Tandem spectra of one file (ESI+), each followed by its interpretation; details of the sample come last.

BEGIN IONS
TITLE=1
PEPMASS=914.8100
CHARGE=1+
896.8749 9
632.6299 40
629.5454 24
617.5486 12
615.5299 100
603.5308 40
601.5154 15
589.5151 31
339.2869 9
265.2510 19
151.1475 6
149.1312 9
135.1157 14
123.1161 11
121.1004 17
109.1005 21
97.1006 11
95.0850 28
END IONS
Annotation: Composition C58H108NO6+; not identified further. Observed at 4249 s.
Assigned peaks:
  95.0850 = C7H11+
  97.1006 = C7H13+
  109.1005 = C8H13+
  121.1004 = C9H13+
  123.1161 = C9H15+
  135.1157 = C10H15+
  149.1312 = C11H17+
  151.1475 = C11H19+
  265.2510 = C18H33O+
  339.2869 = C21H39O3+
  589.5151 = C38H69O4+
  601.5154 = C39H69O4+
  603.5308 = C39H71O4+
  615.5299 = C40H71O4+
  617.5486 = C40H73O4+
  629.5454 = C41H73O4+
  632.6299 = C42H82NO2+

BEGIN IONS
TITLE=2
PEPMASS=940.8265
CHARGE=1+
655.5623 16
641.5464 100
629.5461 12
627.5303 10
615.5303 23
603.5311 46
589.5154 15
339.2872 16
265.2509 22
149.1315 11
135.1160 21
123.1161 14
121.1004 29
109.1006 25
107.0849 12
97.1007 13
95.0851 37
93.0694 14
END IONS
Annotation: triacylglycerol; TG 57:5; C60H106O6; [M+NH4]+. Only the total of carbons and double bonds is known. Observed at 4268 s.
Assigned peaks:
  93.0694 = C7H9+
  95.0851 = C7H11+
  97.1007 = C7H13+
  107.0849 = C8H11+
  109.1006 = C8H13+
  121.1004 = C9H13+
  123.1161 = C9H15+
  135.1160 = C10H15+
  149.1315 = C11H17+
  265.2509 = C18H33O+
  339.2872 = C21H39O3+
  589.5154 = C38H69O4+
  603.5311 = C39H71O4+
  615.5303 = C40H71O4+
  627.5303 = C41H71O4+
  629.5461 = C41H73O4+
  641.5464 = C42H73O4+
  655.5623 = C43H75O4+

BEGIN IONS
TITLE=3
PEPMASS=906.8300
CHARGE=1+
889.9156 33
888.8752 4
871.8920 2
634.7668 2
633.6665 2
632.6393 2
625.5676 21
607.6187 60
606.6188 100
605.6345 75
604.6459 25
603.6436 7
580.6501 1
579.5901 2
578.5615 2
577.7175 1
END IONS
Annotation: No confident match or formula. Observed at 4269 s.

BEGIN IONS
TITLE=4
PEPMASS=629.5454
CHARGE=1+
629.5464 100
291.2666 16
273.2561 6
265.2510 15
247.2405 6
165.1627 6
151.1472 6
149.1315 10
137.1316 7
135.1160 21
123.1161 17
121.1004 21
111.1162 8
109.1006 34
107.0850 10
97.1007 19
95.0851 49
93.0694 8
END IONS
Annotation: Ion formula probably C41H73O4+. Observed at 4274 s.
Assigned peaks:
  93.0694 = C7H9+
  95.0851 = C7H11+
  97.1007 = C7H13+
  107.0850 = C8H11+
  109.1006 = C8H13+
  111.1162 = C8H15+
  121.1004 = C9H13+
  123.1161 = C9H15+
  135.1160 = C10H15+
  137.1316 = C10H17+
  149.1315 = C11H17+
  151.1472 = C11H19+
  165.1627 = C12H21+
  247.2405 = C18H31+
  265.2510 = C18H33O+
  273.2561 = C20H33+
  291.2666 = C20H35O+
  629.5464 = precursor

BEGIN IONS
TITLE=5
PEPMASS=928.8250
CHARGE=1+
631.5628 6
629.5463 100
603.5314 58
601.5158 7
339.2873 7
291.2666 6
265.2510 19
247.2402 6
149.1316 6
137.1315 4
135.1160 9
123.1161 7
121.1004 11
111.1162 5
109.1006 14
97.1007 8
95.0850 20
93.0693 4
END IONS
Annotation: Lipid: TG 56:4 (C59H106O6, [M+NH4]+). Observed at 4276 s.
Assigned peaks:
  95.0850 = C7H11+
  97.1007 = C7H13+
  109.1006 = C8H13+
  111.1162 = C8H15+
  121.1004 = C9H13+
  123.1161 = C9H15+
  135.1160 = C10H15+
  149.1316 = C11H17+
  247.2402 = C18H31+
  265.2510 = C18H33O+
  291.2666 = C20H35O+
  339.2873 = C21H39O3+
  601.5158 = C39H69O4+
  603.5314 = C39H71O4+
  629.5463 = C41H73O4+
  631.5628 = C41H75O4+

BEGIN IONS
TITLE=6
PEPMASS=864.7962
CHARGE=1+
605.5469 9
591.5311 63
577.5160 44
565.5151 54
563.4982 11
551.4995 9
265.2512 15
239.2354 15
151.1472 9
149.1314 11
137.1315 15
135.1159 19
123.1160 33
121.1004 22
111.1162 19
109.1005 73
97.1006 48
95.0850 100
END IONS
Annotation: Level 3: TG 51:1 | C54H102O6 | [M+NH4]+. Observed at 4281 s.
Assigned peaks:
  95.0850 = C7H11+
  97.1006 = C7H13+
  109.1005 = C8H13+
  111.1162 = C8H15+
  121.1004 = C9H13+
  123.1160 = C9H15+
  135.1159 = C10H15+
  137.1315 = C10H17+
  149.1314 = C11H17+
  151.1472 = C11H19+
  239.2354 = C16H31O+
  265.2512 = C18H33O+
  551.4995 = C35H67O4+
  563.4982 = C36H67O4+
  565.5151 = C36H69O4+
  577.5160 = C37H69O4+
  591.5311 = C38H71O4+
  605.5469 = C39H73O4+

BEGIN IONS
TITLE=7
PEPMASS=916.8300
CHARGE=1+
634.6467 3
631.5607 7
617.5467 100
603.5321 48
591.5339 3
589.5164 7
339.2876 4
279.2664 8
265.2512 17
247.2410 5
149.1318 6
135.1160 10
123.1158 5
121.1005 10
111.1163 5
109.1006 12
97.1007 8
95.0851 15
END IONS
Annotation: [M+NH4]+ of TG 55:3, C58H106O6 (rule-based lipid annotation). Sum composition; the individual chains are not resolved. Observed at 4282 s.
Assigned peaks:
  95.0851 = C7H11+
  97.1007 = C7H13+
  109.1006 = C8H13+
  111.1163 = C8H15+
  121.1005 = C9H13+
  123.1158 = C9H15+
  135.1160 = C10H15+
  149.1318 = C11H17+
  247.2410 = C18H31+
  265.2512 = C18H33O+
  279.2664 = C19H35O+
  339.2876 = C21H39O3+
  589.5164 = C38H69O4+
  603.5321 = C39H71O4+
  617.5467 = C40H73O4+
  631.5607 = C41H75O4+

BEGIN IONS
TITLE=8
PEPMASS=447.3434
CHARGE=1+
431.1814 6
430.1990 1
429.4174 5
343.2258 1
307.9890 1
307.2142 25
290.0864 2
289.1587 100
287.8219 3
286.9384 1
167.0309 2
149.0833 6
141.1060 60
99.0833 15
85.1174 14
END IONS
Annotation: Unknown. Observed at 4286 s.

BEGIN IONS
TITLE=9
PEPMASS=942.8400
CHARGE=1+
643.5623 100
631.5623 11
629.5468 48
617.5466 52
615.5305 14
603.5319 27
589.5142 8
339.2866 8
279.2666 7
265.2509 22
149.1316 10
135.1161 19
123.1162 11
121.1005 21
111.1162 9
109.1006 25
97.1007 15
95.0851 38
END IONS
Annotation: [M+NH4]+ of TG 57:4, C60H108O6 (rule-based lipid annotation). Observed at 4292 s.
Assigned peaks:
  95.0851 = C7H11+
  97.1007 = C7H13+
  109.1006 = C8H13+
  111.1162 = C8H15+
  121.1005 = C9H13+
  123.1162 = C9H15+
  135.1161 = C10H15+
  149.1316 = C11H17+
  265.2509 = C18H33O+
  279.2666 = C19H35O+
  339.2866 = C21H39O3+
  589.5142 = C38H69O4+
  603.5319 = C39H71O4+
  615.5305 = C40H71O4+
  617.5466 = C40H73O4+
  629.5468 = C41H73O4+
  631.5623 = C41H75O4+
  643.5623 = C42H75O4+

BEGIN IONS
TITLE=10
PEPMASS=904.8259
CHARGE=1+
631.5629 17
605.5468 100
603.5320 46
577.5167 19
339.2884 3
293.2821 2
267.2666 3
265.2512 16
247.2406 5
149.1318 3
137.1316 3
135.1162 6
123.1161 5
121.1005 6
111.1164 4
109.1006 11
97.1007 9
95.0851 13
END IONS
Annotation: triacylglycerol; TG 54:2; C57H106O6; [M+NH4]+. Only the total of carbons and double bonds is known. Observed at 4304 s.
Assigned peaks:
  95.0851 = C7H11+
  97.1007 = C7H13+
  109.1006 = C8H13+
  111.1164 = C8H15+
  121.1005 = C9H13+
  123.1161 = C9H15+
  135.1162 = C10H15+
  247.2406 = C18H31+
  265.2512 = C18H33O+
  577.5167 = C37H69O4+
  603.5320 = C39H71O4+
  605.5468 = C39H73O4+
  631.5629 = C41H75O4+

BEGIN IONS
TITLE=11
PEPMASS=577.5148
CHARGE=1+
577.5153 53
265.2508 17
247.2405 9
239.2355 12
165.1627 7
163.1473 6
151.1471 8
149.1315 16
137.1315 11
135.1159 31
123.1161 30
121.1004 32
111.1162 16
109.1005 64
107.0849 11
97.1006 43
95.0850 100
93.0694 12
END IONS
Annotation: Composition C37H69O4+; not identified further. Observed at 4306 s.
Assigned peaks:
  93.0694 = C7H9+
  95.0850 = C7H11+
  97.1006 = C7H13+
  107.0849 = C8H11+
  109.1005 = C8H13+
  111.1162 = C8H15+
  121.1004 = C9H13+
  123.1161 = C9H15+
  135.1159 = C10H15+
  137.1315 = C10H17+
  149.1315 = C11H17+
  151.1471 = C11H19+
  163.1473 = C12H19+
  165.1627 = C12H21+
  239.2355 = C16H31O+
  247.2405 = C18H31+
  265.2508 = C18H33O+
  577.5153 = precursor

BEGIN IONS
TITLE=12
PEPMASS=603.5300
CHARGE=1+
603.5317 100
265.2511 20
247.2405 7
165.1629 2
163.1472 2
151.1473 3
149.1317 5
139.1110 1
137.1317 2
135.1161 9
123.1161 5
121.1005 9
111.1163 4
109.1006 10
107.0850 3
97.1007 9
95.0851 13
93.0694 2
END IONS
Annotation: Composition C39H71O4+; not identified further. Class: Glycerolipids. Observed at 4307 s.
Assigned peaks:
  93.0694 = C7H9+
  95.0851 = C7H11+
  97.1007 = C7H13+
  107.0850 = C8H11+
  109.1006 = C8H13+
  111.1163 = C8H15+
  121.1005 = C9H13+
  123.1161 = C9H15+
  135.1161 = C10H15+
  137.1317 = C10H17+
  139.1110 = C9H15O+
  149.1317 = C11H17+
  151.1473 = C11H19+
  163.1472 = C12H19+
  165.1629 = C12H21+
  247.2405 = C18H31+
  265.2511 = C18H33O+
  603.5317 = precursor

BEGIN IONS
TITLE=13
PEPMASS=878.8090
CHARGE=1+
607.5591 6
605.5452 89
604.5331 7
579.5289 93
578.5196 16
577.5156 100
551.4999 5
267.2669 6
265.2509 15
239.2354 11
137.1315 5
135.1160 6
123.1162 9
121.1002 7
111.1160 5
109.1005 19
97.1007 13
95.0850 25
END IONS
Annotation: triacylglycerol; TG 52:1; C55H104O6; [M+NH4]+. Observed at 4324 s.
Assigned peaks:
  95.0850 = C7H11+
  97.1007 = C7H13+
  109.1005 = C8H13+
  111.1160 = C8H15+
  121.1002 = C9H13+
  123.1162 = C9H15+
  135.1160 = C10H15+
  137.1315 = C10H17+
  239.2354 = C16H31O+
  265.2509 = C18H33O+
  267.2669 = C18H35O+
  551.4999 = C35H67O4+
  577.5156 = C37H69O4+
  579.5289 = C37H71O4+
  605.5452 = C39H73O4+
  607.5591 = C39H75O4+

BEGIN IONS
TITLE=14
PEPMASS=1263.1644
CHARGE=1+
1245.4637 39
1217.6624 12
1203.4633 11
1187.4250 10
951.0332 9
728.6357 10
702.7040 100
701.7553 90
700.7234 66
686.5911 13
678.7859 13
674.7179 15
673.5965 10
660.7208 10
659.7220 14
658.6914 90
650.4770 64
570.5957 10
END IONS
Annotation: No annotation. Observed at 4328 s.

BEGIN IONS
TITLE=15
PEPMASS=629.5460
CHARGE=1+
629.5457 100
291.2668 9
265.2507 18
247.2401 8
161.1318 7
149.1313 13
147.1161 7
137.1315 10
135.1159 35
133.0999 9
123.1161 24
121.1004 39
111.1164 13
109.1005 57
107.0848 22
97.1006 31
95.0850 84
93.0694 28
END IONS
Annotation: Ion formula probably C41H73O4+. Observed at 4338 s.
Assigned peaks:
  93.0694 = C7H9+
  95.0850 = C7H11+
  97.1006 = C7H13+
  107.0848 = C8H11+
  109.1005 = C8H13+
  111.1164 = C8H15+
  121.1004 = C9H13+
  123.1161 = C9H15+
  133.0999 = C10H13+
  135.1159 = C10H15+
  137.1315 = C10H17+
  147.1161 = C11H15+
  149.1313 = C11H17+
  161.1318 = C12H17+
  247.2401 = C18H31+
  265.2507 = C18H33O+
  291.2668 = C20H35O+
  629.5457 = precursor

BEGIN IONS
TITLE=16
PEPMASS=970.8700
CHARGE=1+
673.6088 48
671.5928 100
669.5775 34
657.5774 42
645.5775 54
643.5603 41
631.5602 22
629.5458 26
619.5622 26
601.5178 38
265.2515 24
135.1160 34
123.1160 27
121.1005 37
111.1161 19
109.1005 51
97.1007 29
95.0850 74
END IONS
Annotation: triacylglycerol; TG 59:4; C62H112O6; [M+NH4]+. Sum composition; the individual chains are not resolved. Observed at 4340 s.
Assigned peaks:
  95.0850 = C7H11+
  97.1007 = C7H13+
  109.1005 = C8H13+
  111.1161 = C8H15+
  121.1005 = C9H13+
  123.1160 = C9H15+
  135.1160 = C10H15+
  265.2515 = C18H33O+
  601.5178 = C39H69O4+
  619.5622 = C40H75O4+
  629.5458 = C41H73O4+
  631.5602 = C41H75O4+
  643.5603 = C42H75O4+
  645.5775 = C42H77O4+
  657.5774 = C43H77O4+
  669.5775 = C44H77O4+
  671.5928 = C44H79O4+
  673.6088 = C44H81O4+

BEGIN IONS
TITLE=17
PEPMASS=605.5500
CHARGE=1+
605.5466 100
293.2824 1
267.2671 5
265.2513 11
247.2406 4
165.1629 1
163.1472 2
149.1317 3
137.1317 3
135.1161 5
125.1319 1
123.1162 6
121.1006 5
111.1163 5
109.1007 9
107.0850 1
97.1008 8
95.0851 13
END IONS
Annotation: Ion C39H73O4+, likely [M+H-H2O]+ of C39H74O5; structure open. Class: Glycerolipids. Observed at 4347 s.
Assigned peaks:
  95.0851 = C7H11+
  97.1008 = C7H13+
  107.0850 = C8H11+
  109.1007 = C8H13+
  111.1163 = C8H15+
  121.1006 = C9H13+
  123.1162 = C9H15+
  125.1319 = C9H17+
  135.1161 = C10H15+
  137.1317 = C10H17+
  149.1317 = C11H17+
  163.1472 = C12H19+
  165.1629 = C12H21+
  247.2406 = C18H31+
  265.2513 = C18H33O+
  267.2671 = C18H35O+
  293.2824 = C20H37O+
  605.5466 = precursor

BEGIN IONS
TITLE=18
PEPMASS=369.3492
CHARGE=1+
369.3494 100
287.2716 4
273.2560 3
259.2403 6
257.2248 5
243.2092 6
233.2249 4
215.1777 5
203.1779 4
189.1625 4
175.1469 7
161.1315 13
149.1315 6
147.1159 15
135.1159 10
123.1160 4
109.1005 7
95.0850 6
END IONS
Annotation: Composition C27H45+; not identified further. Class: Steroids and steroid derivatives. Observed at 4348 s.
Assigned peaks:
  95.0850 = C7H11+
  109.1005 = C8H13+
  123.1160 = C9H15+
  135.1159 = C10H15+
  147.1159 = C11H15+
  149.1315 = C11H17+
  161.1315 = C12H17+
  175.1469 = C13H19+ loss of C14H26
  189.1625 = C14H21+ loss of C13H24
  203.1779 = C15H23+ loss of C12H22
  215.1777 = C16H23+ loss of C11H22
  233.2249 = C17H29+ loss of C10H16
  243.2092 = C18H27+ loss of C9H18
  257.2248 = C19H29+ loss of C8H16
  259.2403 = C19H31+ loss of C8H14
  273.2560 = C20H33+ loss of C7H12
  287.2716 = C21H35+ loss of C6H10
  369.3494 = precursor

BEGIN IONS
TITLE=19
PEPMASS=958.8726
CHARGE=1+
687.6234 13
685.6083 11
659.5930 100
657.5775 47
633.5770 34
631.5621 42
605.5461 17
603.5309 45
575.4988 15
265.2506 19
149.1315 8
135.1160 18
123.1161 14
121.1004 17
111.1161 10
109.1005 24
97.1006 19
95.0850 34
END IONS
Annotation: [M+NH4]+ of TG 58:3, C61H112O6 (rule-based lipid annotation). Observed at 4355 s.
Assigned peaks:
  95.0850 = C7H11+
  97.1006 = C7H13+
  109.1005 = C8H13+
  111.1161 = C8H15+
  121.1004 = C9H13+
  123.1161 = C9H15+
  135.1160 = C10H15+
  149.1315 = C11H17+
  265.2506 = C18H33O+
  575.4988 = C37H67O4+
  603.5309 = C39H71O4+
  605.5461 = C39H73O4+
  631.5621 = C41H75O4+
  633.5770 = C41H77O4+
  657.5775 = C43H77O4+
  659.5930 = C43H79O4+
  685.6083 = C45H81O4+
  687.6234 = C45H83O4+

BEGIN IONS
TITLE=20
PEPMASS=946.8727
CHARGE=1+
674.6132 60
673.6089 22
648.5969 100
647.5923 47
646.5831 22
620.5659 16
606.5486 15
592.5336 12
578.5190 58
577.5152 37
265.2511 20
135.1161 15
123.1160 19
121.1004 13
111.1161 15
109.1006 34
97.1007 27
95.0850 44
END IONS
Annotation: triacylglycerol; TG 57:2; C60H112O6; [M+NH4]+. Only the total of carbons and double bonds is known. Observed at 4356 s.
Assigned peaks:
  95.0850 = C7H11+
  97.1007 = C7H13+
  109.1006 = C8H13+
  111.1161 = C8H15+
  121.1004 = C9H13+
  123.1160 = C9H15+
  135.1161 = C10H15+
  265.2511 = C18H33O+
  577.5152 = C37H69O4+
  646.5831 = C42H78O4+•
  647.5923 = C42H79O4+
  673.6089 = C44H81O4+
  674.6132 = C44H82O4+•

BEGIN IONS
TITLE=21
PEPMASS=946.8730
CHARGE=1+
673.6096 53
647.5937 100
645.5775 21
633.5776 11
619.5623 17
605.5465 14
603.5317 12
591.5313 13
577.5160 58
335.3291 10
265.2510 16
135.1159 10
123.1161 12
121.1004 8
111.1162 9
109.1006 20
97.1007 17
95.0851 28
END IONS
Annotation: Lipid: TG 57:2 (C60H112O6, [M+NH4]+). Only the total of carbons and double bonds is known. Observed at 4359 s.
Assigned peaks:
  95.0851 = C7H11+
  97.1007 = C7H13+
  109.1006 = C8H13+
  111.1162 = C8H15+
  121.1004 = C9H13+
  123.1161 = C9H15+
  135.1159 = C10H15+
  265.2510 = C18H33O+
  335.3291 = C23H43O+
  577.5160 = C37H69O4+
  591.5313 = C38H71O4+
  603.5317 = C39H71O4+
  605.5465 = C39H73O4+
  619.5623 = C40H75O4+
  633.5776 = C41H77O4+
  645.5775 = C42H77O4+
  647.5937 = C42H79O4+
  673.6096 = C44H81O4+

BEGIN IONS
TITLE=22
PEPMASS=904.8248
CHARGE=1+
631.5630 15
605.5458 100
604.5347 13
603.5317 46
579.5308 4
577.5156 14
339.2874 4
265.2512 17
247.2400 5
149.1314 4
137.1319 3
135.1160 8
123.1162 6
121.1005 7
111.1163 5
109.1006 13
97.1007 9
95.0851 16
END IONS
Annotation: triacylglycerol; TG 54:2; C57H106O6; [M+NH4]+. Observed at 4368 s.
Assigned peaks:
  95.0851 = C7H11+
  97.1007 = C7H13+
  109.1006 = C8H13+
  111.1163 = C8H15+
  121.1005 = C9H13+
  123.1162 = C9H15+
  135.1160 = C10H15+
  149.1314 = C11H17+
  247.2400 = C18H31+
  265.2512 = C18H33O+
  577.5156 = C37H69O4+
  603.5317 = C39H71O4+
  605.5458 = C39H73O4+
  631.5630 = C41H75O4+

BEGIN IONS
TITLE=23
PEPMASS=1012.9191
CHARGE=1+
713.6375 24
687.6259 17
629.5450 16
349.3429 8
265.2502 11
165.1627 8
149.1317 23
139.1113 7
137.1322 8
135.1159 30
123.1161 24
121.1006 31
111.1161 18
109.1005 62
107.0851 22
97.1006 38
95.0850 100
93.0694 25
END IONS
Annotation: triacylglycerol; TG 62:4; C65H118O6; [M+NH4]+. Observed at 4377 s.
Assigned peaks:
  93.0694 = C7H9+
  95.0850 = C7H11+
  97.1006 = C7H13+
  107.0851 = C8H11+
  109.1005 = C8H13+
  111.1161 = C8H15+
  121.1006 = C9H13+
  123.1161 = C9H15+
  135.1159 = C10H15+
  137.1322 = C10H17+
  139.1113 = C9H15O+
  149.1317 = C11H17+
  165.1627 = C12H21+
  265.2502 = C18H33O+
  349.3429 = C24H45O+
  629.5450 = C41H73O4+
  687.6259 = C45H83O4+
  713.6375 = C47H85O4+

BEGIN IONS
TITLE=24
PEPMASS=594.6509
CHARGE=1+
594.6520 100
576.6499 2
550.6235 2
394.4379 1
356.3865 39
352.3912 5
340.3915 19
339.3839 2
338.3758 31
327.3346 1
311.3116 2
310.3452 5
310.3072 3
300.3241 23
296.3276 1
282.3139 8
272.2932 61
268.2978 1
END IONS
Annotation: Composition C40H84NO+; not identified further. Observed at 4379 s.
Assigned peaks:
  272.2932 = C17H38NO+
  282.3139 = C19H40N+
  300.3241 = C19H42NO+
  310.3452 = C21H44N+
  338.3758 = C23H48N+
  340.3915 = C23H50N+
  352.3912 = C24H50N+
  356.3865 = C23H50NO+
  594.6520 = precursor

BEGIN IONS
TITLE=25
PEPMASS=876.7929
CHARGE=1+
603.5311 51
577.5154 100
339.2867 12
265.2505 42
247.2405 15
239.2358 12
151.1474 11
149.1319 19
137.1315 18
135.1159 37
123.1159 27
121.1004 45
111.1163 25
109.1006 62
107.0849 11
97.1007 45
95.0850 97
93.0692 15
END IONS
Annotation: [M+NH4]+ of TG 52:2, C55H102O6 (rule-based lipid annotation). Sum composition; the individual chains are not resolved. Observed at 4380 s.
Assigned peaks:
  93.0692 = C7H9+
  95.0850 = C7H11+
  97.1007 = C7H13+
  107.0849 = C8H11+
  109.1006 = C8H13+
  111.1163 = C8H15+
  121.1004 = C9H13+
  123.1159 = C9H15+
  135.1159 = C10H15+
  137.1315 = C10H17+
  149.1319 = C11H17+
  151.1474 = C11H19+
  239.2358 = C16H31O+
  247.2405 = C18H31+
  265.2505 = C18H33O+
  339.2867 = C21H39O3+
  577.5154 = C37H69O4+
  603.5311 = C39H71O4+

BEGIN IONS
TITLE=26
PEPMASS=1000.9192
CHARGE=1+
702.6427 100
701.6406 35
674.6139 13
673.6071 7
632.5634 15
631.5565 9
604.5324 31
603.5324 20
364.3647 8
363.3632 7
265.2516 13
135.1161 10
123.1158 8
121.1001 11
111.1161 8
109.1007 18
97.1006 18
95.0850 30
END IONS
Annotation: triacylglycerol; TG 61:3; C64H118O6; [M+NH4]+. Only the total of carbons and double bonds is known. Observed at 4391 s.
Assigned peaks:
  95.0850 = C7H11+
  97.1006 = C7H13+
  109.1007 = C8H13+
  111.1161 = C8H15+
  121.1001 = C9H13+
  123.1158 = C9H15+
  135.1161 = C10H15+
  265.2516 = C18H33O+
  603.5324 = C39H71O4+
  673.6071 = C44H81O4+
  674.6139 = C44H82O4+•
  701.6406 = C46H85O4+

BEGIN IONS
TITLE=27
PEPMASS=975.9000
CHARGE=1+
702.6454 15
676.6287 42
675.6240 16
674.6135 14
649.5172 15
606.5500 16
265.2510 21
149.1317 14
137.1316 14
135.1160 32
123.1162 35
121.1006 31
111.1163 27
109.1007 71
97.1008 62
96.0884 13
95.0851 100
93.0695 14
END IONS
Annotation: The ion is best explained as C61H119N2O6+. Observed at 4392 s.
Assigned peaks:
  93.0695 = C7H9+
  95.0851 = C7H11+
  97.1008 = C7H13+
  109.1007 = C8H13+
  111.1163 = C8H15+
  121.1006 = C9H13+
  123.1162 = C9H15+
  135.1160 = C10H15+
  137.1316 = C10H17+
  149.1317 = C11H17+
  265.2510 = C18H33O+

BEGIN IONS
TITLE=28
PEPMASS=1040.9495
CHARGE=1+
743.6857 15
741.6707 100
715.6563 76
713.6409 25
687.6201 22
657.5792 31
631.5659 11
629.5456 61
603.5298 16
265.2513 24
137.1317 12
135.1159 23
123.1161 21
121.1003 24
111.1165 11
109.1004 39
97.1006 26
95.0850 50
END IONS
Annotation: Ion C67H126NO6+, likely [M+NH4]+ of C67H122O6; structure open. Observed at 4408 s.
Assigned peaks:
  95.0850 = C7H11+
  97.1006 = C7H13+
  109.1004 = C8H13+
  111.1165 = C8H15+
  121.1003 = C9H13+
  123.1161 = C9H15+
  135.1159 = C10H15+
  137.1317 = C10H17+
  265.2513 = C18H33O+
  603.5298 = C39H71O4+
  629.5456 = C41H73O4+
  631.5659 = C41H75O4+
  657.5792 = C43H77O4+
  713.6409 = C47H85O4+
  715.6563 = C47H87O4+
  741.6707 = C49H89O4+
  743.6857 = C49H91O4+

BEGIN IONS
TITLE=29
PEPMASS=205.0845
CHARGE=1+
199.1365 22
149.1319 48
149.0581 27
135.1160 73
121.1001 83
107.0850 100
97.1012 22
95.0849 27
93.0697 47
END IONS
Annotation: Composition C12H13O3+; not identified further. Observed at 4424 s.
Assigned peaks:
  93.0697 = C7H9+ loss of C5H4O3
  107.0850 = C8H11+ loss of C4H2O3
  121.1001 = C9H13+ loss of C3O3
  149.0581 = C9H9O2+ loss of C3H4O

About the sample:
Source: Homo sapiens
MS platform: LTQ Orbitrap Velos
Preparation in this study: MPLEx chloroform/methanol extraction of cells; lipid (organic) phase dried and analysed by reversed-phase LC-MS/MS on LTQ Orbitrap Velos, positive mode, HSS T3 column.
Sample: material: primary human airway epithelial cells; extract: MPLEx chloroform/methanol, lipid phase; time: 48 h; treatment: icMERS-CoV infection; method: lipidomics, positive mode, LC-MS/MS, LTQ Orbitrap Velos
Dataset: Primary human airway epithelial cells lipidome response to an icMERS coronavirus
